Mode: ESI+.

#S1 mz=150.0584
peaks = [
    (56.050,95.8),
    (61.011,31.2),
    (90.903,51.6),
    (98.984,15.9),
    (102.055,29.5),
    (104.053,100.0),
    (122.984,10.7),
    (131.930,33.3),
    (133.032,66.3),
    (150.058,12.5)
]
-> Level 3: C5H11NO2S | [M+H]+ | Methionine or isomer | NC(CCSC)C(=O)O. Retention 0.3 min.
Fragment ions: m/z 150.058 C5H12NO2S+ precursor; m/z 133.032 C5H9O2S+ (loss of NH3); m/z 104.053 C4H10NS+ (loss of CH2O2); m/z 102.055 C4H8NO2+ (loss of CH4S); m/z 61.011 C2H5S+ (loss of C3H7NO2); m/z 56.050 C3H6N+ (loss of C2H6O2S)

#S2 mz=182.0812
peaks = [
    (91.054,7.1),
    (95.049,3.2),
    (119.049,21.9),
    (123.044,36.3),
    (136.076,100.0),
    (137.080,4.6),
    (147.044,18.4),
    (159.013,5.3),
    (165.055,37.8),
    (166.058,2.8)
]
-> Tyrosine, C9H11NO3, [M+H]+, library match (level 2). SMILES NC(Cc1ccc(O)cc1)C(=O)O. Retention 0.4 min.
Fragment ions: m/z 165.055 C9H9O3+ (loss of NH3); m/z 147.044 C9H7O2+ (loss of H2O + NH3); m/z 136.076 C8H10NO+ (loss of CH2O2); m/z 123.044 C7H7O2+ (loss of C2H5NO); m/z 119.049 C8H7O+ (loss of CH5NO2); m/z 95.049 C6H7O+ (loss of C3H5NO2); m/z 91.054 C7H7+ (loss of C2H5NO3)

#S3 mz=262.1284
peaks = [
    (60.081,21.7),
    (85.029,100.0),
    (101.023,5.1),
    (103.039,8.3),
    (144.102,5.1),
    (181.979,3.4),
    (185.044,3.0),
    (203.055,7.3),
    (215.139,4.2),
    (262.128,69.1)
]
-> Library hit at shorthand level: CAR 4:1;O2 | C11H19NO6 | [M+H]+. Retention 0.3 min.
Fragment ions: m/z 262.128 C11H20NO6+ precursor; m/z 203.055 C8H11O6+ (loss of C3H9N); m/z 185.044 C8H9O5+ (loss of C3H11NO); m/z 144.102 C7H14NO2+ (loss of C4H6O4); m/z 103.039 C4H7O3+ (loss of C7H13NO3); m/z 101.023 C4H5O3+ (loss of C7H15NO3); m/z 85.029 C4H5O2+ (loss of C7H15NO4); m/z 60.081 C3H10N+

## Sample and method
Organism or sample type: Mus musculus
MS platform: Q Exactive
Study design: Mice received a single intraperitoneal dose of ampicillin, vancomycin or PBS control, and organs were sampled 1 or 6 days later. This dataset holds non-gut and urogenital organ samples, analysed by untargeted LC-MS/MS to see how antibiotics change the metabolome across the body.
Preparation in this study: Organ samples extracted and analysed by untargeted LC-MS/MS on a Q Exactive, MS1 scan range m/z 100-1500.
Material: heart
Sex: female
Study: ABX 3D Mouse Plates 22-28
Tags: 3DMouse
Accession: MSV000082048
